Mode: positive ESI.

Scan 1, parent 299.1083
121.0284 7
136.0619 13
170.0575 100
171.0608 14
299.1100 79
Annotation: Not annotated. Retention 1.0 min.

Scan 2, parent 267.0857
107.0491 5 C7H7O+
137.0598 6 C8H9O2+
147.0438 2
150.0313 9
161.0597 2
165.0547 57 C9H9O3+
166.0576 6
179.0705 2
193.0202 9
193.0495 100 C10H9O4+ (loss of C3H6O2)
194.0529 10
207.0648 8 C11H11O4+ (loss of C2H4O2)
209.0447 4
211.0289 7
217.0499 4
235.0600 12 C12H11O5+ (loss of CH4O)
239.0223 5
249.0752 4
267.0851 12 C13H15O6+ precursor
Annotation: Ion formula probably C13H15O6+. Retention 1.0 min.

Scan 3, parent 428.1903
107.0493 2
119.0490 3
137.0598 100 C8H9O2+
138.0632 4
140.0683 18
147.0437 10 C9H7O2+
149.0599 9 C9H9O2+
153.0546 8 C8H9O3+
161.0596 28 C10H9O2+
162.0674 14 C10H10O2+•
175.0760 4
179.0704 4
203.0703 32 C12H11O3+
204.0743 3
221.0812 28 C12H13O4+
222.0845 3
269.0627 2
285.1121 3
297.1111 4 C18H17O4+
309.1117 4 C19H17O4+
343.1186 10 C19H19O6+ (loss of CH11NO3)
345.1324 9 C19H21O6+ (loss of CH9NO3)
Annotation: C20H30NO9+; most likely C20H26O9 as [M+NH4]+. No structure assigned. Retention 1.1 min.
Candidates for C20H26O9 [M+NH4]+, with the chance of each: 0.49 COc1cc(C(O)C(CO)Oc2ccc(C(O)C(O)CO)cc2OC)ccc1O | 0.51 something else

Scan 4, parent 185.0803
55.0183 20 C3H3O+
59.0497 21 C3H7O+
79.0545 31 C6H7+
81.0701 17 C6H9+
84.0446 15
84.9599 68
85.0285 20 C4H5O2+
91.0542 16 C7H7+ (loss of C2H6O4)
93.0700 83 C7H9+ (loss of C2H4O4)
107.0492 37 C7H7O+ (loss of C2H6O3)
117.9797 15
121.0647 100 C8H9O+ (loss of CH2O2 + H2O)
121.1013 17
123.0805 15 C8H11O+ (loss of CH2O3)
125.0596 20 C7H9O2+ (loss of C2H4O2)
126.0550 32
133.1012 28
139.0755 39 C8H11O2+ (loss of CH2O2)
142.1230 21
143.9967 16
149.0597 48 C9H9O2+ (loss of 2 H2O)
167.0701 32 C9H11O3+ (loss of H2O)
Annotation: Ion formula C9H13O4+; adduct and structure open. Retention 1.1 min.

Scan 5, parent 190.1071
81.0701 12 C6H9+
84.9597 7
85.0285 6 C4H5O2+
93.0701 8 C7H9+ (loss of CH7NO4)
99.0439 14 C5H7O2+ (loss of C3H9NO2)
105.0698 7
109.0649 19 C7H9O+ (loss of CH7NO3)
111.0443 11 C6H7O2+ (loss of C2H9NO2)
116.9662 22
121.0648 11
121.9660 6
127.0752 21 C7H11O2+ (loss of CH5NO2)
137.0598 98 C8H9O2+ (loss of 2 H2O + NH3)
138.0630 10
139.9822 31
145.0647 7
154.9694 7
155.0704 37 C8H11O3+ (loss of H2O + NH3)
166.9812 9
167.9772 64
173.0810 100 C8H13O4+ (loss of NH3)
174.0841 6
Annotation: C8H16NO4+; most likely C8H12O4 as [M+NH4]+. No structure assigned. Retention 1.1 min.

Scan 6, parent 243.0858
61.0289 9 C2H5O2+
107.0491 33 C7H7O+
123.0442 17 C7H7O2+
133.0285 13 C8H5O2+
136.0618 46
137.0591 19 C8H9O2+
140.0467 63 C7H8O3+•
149.0598 11 C9H9O2+ (loss of C2H6O4)
155.0703 100 C8H11O3+ (loss of C3H4O3)
156.0740 10
165.0546 22 C9H9O3+ (loss of C2H6O3)
170.0576 9
179.0703 12 C10H11O3+ (loss of CH2O2 + H2O)
180.0418 11 C9H8O4+•
181.0495 65 C9H9O4+ (loss of C2H6O2)
182.0534 7
193.0495 30 C10H9O4+ (loss of CH6O2)
195.0651 13 C10H11O4+ (loss of CH4O2)
197.0810 13 C10H13O4+ (loss of CH2O2)
207.0653 29 C11H11O4+ (loss of 2 H2O)
225.0760 21 C11H13O5+ (loss of H2O)
243.0861 12 C11H15O6+ precursor
Annotation: C11H15O6+; most likely C11H14O6 as [M+H]+. No structure assigned. Retention 1.2 min.
Candidates for C11H14O6 [M+H]+, with the chance of each: 0.48 2,3-dihydroxy-1-(4-hydroxy-3,5-dimethoxyphenyl)propan-1-one, COc1cc(C(=O)C(O)CO)cc(OC)c1O | 0.04 methyl 2-hydroxy-2-(4-hydroxy-3,5-dimethoxyphenyl)acetate, COC(=O)C(O)c1cc(OC)c(O)c(OC)c1 | 0.48 something else

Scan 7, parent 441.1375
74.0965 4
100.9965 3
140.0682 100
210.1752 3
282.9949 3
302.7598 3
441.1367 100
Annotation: No confident match or formula. Retention 1.2 min.

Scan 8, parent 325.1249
81.0702 2 C6H9+
85.0287 2 C4H5O2+
91.9274 1
127.0392 1 C6H7O3+
160.0967 1
163.0386 1 C9H7O3+
192.0749 1
205.0469 9 C9H10NaO4+
213.8427 1
213.9593 1
219.0484 3
219.2755 1
250.0815 14 C11H15NaO5+•
251.0850 2
262.9747 1
307.0773 1
311.8134 2
325.1253 100 C14H22NaO7+ precursor
Annotation: C14H22NaO7+; most likely C14H22O7 as [M+Na]+. No structure assigned. Retention 1.2 min.

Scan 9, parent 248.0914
69.0339 2 C4H5O+
81.0699 3 C6H9+
84.9599 2
85.0285 5 C4H5O2+
87.0441 5 C4H7O2+
107.0490 4 C7H7O+
115.0388 2 C5H7O3+
121.0647 4 C8H9O+
124.0869 12
147.0804 5 C10H11O+
149.0957 2 C10H13O+ (loss of C3HNO3)
165.0906 4 C10H13O2+ (loss of C3HNO2)
175.0620 2 C10H9NO2+•
175.0754 8 C11H11O2+ (loss of C2H3NO2)
189.0784 4 C11H11NO2+•
193.0861 4 C11H13O3+ (loss of C2HNO)
195.1014 4
202.0862 17 C12H12NO2+ (loss of CH2O2)
213.0747 2
230.0811 22 C13H12NO3+ (loss of H2O)
231.0846 4
248.0917 100 C13H14NO4+ precursor
Annotation: C13H14NO4+; most likely C13H13NO4 as [M+H]+. No structure assigned. Retention 1.3 min.

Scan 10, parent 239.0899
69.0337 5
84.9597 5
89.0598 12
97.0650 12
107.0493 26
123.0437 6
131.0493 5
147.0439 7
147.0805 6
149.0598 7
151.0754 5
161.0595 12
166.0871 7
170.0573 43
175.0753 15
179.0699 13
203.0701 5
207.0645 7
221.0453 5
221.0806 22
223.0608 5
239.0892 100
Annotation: Unassigned. Retention 1.3 min.

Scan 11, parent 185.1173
55.0547 26 C4H7+
59.0496 26 C3H7O+
81.0701 26 C6H9+
84.9598 55
93.0699 25 C7H9+ (loss of C3H8O3)
107.0855 37 C8H11+ (loss of C2H6O3)
109.0648 21 C7H9O+ (loss of C3H8O2)
113.0597 88 C6H9O2+ (loss of C4H8O)
113.9638 13
117.9796 12
121.0649 20 C8H9O+ (loss of C2H8O2)
121.1011 73 C9H13+ (loss of CH2O2 + H2O)
123.0806 17 C8H11O+ (loss of C2H6O2)
125.0960 100 C8H13O+ (loss of C2H4O2)
126.0549 23
139.0752 16 C8H11O2+ (loss of C2H6O)
139.1117 29 C9H15O+ (loss of CH2O2)
143.9969 13
149.0961 63 C10H13O+ (loss of 2 H2O)
167.0705 16
167.1066 37 C10H15O2+ (loss of H2O)
185.1167 13 C10H17O3+ precursor
Annotation: C10H17O3+; most likely C10H16O3 as [M+H]+. No structure assigned. Retention 1.3 min.

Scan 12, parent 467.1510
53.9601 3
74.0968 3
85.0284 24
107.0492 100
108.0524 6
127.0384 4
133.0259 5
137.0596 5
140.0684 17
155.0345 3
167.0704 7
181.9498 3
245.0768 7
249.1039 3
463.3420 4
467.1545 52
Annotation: Unknown. Retention 1.4 min.

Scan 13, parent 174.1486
55.0547 10 C4H7+
56.9653 7
69.0702 14 C5H9+
71.0495 12 C4H7O+
72.0447 7 C3H6NO+
81.0701 14 C6H9+ (loss of C3H11NO2)
85.0285 8 C4H5O2+ (loss of C5H15N)
93.0700 9 C7H9+ (loss of C2H11NO2)
95.0856 30 C7H11+ (loss of C2H9NO2)
97.0285 7
99.0441 7
99.0803 6 C6H11O+ (loss of C3H9NO)
109.0646 8
112.1121 41 C7H14N+ (loss of C2H6O2)
122.0193 19
127.0752 14
128.1433 56 C8H18N+ (loss of CH2O2)
130.1227 100 C7H16NO+ (loss of C2H4O)
131.1259 9
132.0036 7
150.0141 32
156.1384 57 C9H18NO+ (loss of H2O)
Annotation: C9H20NO2+; most likely C9H19NO2 as [M+H]+. No structure assigned. Retention 1.4 min.

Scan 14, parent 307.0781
85.0286 1
97.0285 1
99.0443 1
110.0601 1
134.0963 1
145.0257 6 C7H6NaO2+
185.0421 24 C6H10NaO5+
186.0452 2
233.1288 1
239.0234 1
257.0334 2
279.0842 2 C12H16NaO6+ (loss of CO)
285.0287 1
307.0782 100 C13H16NaO7+ precursor
Annotation: C13H16NaO7+; most likely C13H16O7 as [M+Na]+. No structure assigned. Class: Organooxygen compounds. Retention 1.4 min.
Candidates for C13H16O7 [M+Na]+, with the chance of each: 0.28 Benzoyl-beta-D-glucoside, O=C(OC1OC(CO)C(O)C(O)C1O)c1ccccc1 | 0.21 Helicin, O=Cc1ccccc1OC1OC(CO)C(O)C(O)C1O | 0.04 Helicid, O=Cc1ccc(OC2OC(CO)C(O)C(O)C2O)cc1 | 0.47 something else

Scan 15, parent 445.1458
74.0964 3 C4H12N+
93.9006 3
107.0490 3 C7H7O+
140.0681 41
159.8694 3
205.0471 3
212.0378 6
221.0785 4
222.0800 4 C9H9FN5O+
223.0941 6
355.1161 4 C14H12FN10O+ (loss of C4H4F2)
415.1326 5 C17H14F3N10+ (loss of CH2O)
427.1368 3 C18H14F3N10+ (loss of H2O)
445.1463 100 C18H16F3N10O+ precursor
Annotation: Precursor ion composition C18H16F3N10O+; no structure assigned. Retention 1.4 min.

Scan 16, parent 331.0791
85.0284 4 C4H5O2+
107.0491 98 C7H7O+
108.0526 9
135.0444 5 C8H7O2+
137.0597 4 C8H9O2+
151.0387 16 C8H7O3+
153.0541 10 C8H9O3+
156.1382 9
163.0391 4
173.0237 13
191.0344 19 C10H7O4+
195.0287 100 C9H7O5+
196.0329 12
223.0605 10 C11H11O5+
239.0699 21 C15H11O3+ (loss of C2H4O4)
257.0806 30 C15H13O4+ (loss of C2H2O3)
267.0649 11 C16H11O4+ (loss of CH2O2 + H2O)
268.0688 4
285.0743 84 C16H13O5+ (loss of CH2O2)
286.0784 14
313.0697 21 C17H13O6+ (loss of H2O)
331.0829 5 C17H15O7+ precursor
Annotation: Ion formula C17H15O7+; adduct and structure open. Retention 1.4 min.

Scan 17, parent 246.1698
81.0699 17 C6H9+
85.0286 50 C4H5O2+
124.0870 52
137.0596 14
147.0801 23 C10H11O+ (loss of C2H13NO3)
165.0910 30 C10H13O2+ (loss of C2H11NO2)
166.1223 19 C10H16NO+ (loss of C2H8O3)
175.0747 32
182.1542 36 C11H20NO+ (loss of CH2O2 + H2O)
184.1332 100 C10H18NO2+ (loss of C2H6O2)
189.0780 23
193.0861 29
193.1223 22 C12H17O2+ (loss of 2 H2O + NH3)
202.0498 30
202.1438 24 C10H20NO3+ (loss of C2H4O)
210.1490 82 C12H20NO2+ (loss of 2 H2O)
211.0973 24
211.1332 69 C12H19O3+ (loss of H2O + NH3)
212.1355 16
228.1595 31 C12H22NO3+ (loss of H2O)
229.1070 16
246.1685 30 C12H24NO4+ precursor
Annotation: Ion formula C12H24NO4+; adduct and structure open. Retention 1.5 min.

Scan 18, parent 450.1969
57.0340 6 C3H5O+
69.0338 35 C4H5O+
85.0285 39 C4H5O2+
87.0441 46 C4H7O2+
97.0284 55 C5H5O2+
115.0389 100 C5H7O3+
116.0423 5
121.0647 29 C8H9O+
127.0389 12 C6H7O3+
133.0495 76 C5H9O4+
145.0497 17 C6H9O4+
145.0648 31 C10H9O+
150.0761 15 C5H12NO4+
163.0751 16 C10H11O2+
175.0751 12 C11H11O2+
187.0751 15 C12H11O2+
205.0860 11 C12H13O3+
217.0861 21 C13H13O3+
229.0869 4 C14H13O3+
235.0957 6 C13H15O4+
247.0960 5 C14H15O4+
265.1068 4
Annotation: osmanthuside H, OCC1(O)COC(OCC2OC(OCCc3ccc(O)cc3)C(O)C(O)C2O)C1O or a close isomer (C19H28O11, [M+NH4]+). Class: Phenols. Retention 1.5 min.

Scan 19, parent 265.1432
69.0338 31 C4H5O+
93.0700 39 C7H9+
95.0490 38 C6H7O+
105.0699 39 C8H9+
113.0598 28 C6H9O2+
119.0855 65 C9H11+
121.0647 43 C8H9O+
131.0856 30 C10H11+
135.0803 79 C9H11O+
147.0803 44 C10H11O+
159.0806 41 C11H11O+
159.1169 42 C12H15+
161.0959 42 C11H13O+
165.0910 46 C10H13O2+
175.0754 100 C11H11O2+ (loss of C4H10O2)
175.1113 44 C12H15O+ (loss of C3H6O3)
187.1117 44 C13H15O+ (loss of C2H6O3)
201.1274 42 C14H17O+ (loss of CH2O2 + H2O)
203.1064 60 C13H15O2+ (loss of C2H6O2)
229.1220 39 C15H17O2+ (loss of 2 H2O)
247.1327 55 C15H19O3+ (loss of H2O)
265.1428 75 C15H21O4+ precursor
Annotation: Ion formula C15H21O4+; adduct and structure open. Retention 1.5 min.

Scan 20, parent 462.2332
85.0285 7 C4H5O2+
95.0490 4 C6H7O+
119.0857 5 C9H11+
135.0801 8 C9H11O+
159.0806 4 C11H11O+
159.1170 5 C12H15+
161.0957 7 C11H13O+
165.0907 7 C10H13O2+
175.0751 7 C11H11O2+
175.1122 8 C12H15O+
187.1117 8 C13H15O+
199.1113 4 C14H15O+
201.1273 6 C14H17O+
203.1065 13 C13H15O2+
205.0473 23
211.1114 6 C15H15O+
217.1222 8 C14H17O2+
229.1223 8 C15H17O2+
247.1328 33 C15H19O3+
248.1356 6
265.1432 100 C15H21O4+
266.1464 18
Annotation: C21H36NO10+; most likely C21H32O10 as [M+NH4]+. No structure assigned. Retention 1.5 min.
Candidates for C21H32O10 [M+NH4]+, with the chance of each: 0.28 dihydrophaseic acid 4-O-glucoside, CC(C=CC1(O)C2(C)COC1(C)CC(OC1OC(CO)C(O)C(O)C1O)C2)=CC(=O)O | 0.05 CC1C2(OC3OC(CO)C(O)C(O)C3O)CC34CC(=O)OC3(CC(O)C4C)C1(C)CO2 | 0.67 something else

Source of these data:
Organism or sample type: Mus musculus
Mass spectrometer: Q Exactive
Preparation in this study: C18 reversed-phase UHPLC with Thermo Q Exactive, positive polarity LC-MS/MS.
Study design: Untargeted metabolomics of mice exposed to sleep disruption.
Treatment: sleep disruption (group not specified)
Method: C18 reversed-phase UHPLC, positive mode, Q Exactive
Strain: C57BL/6N
Project: ONR MouseStudy
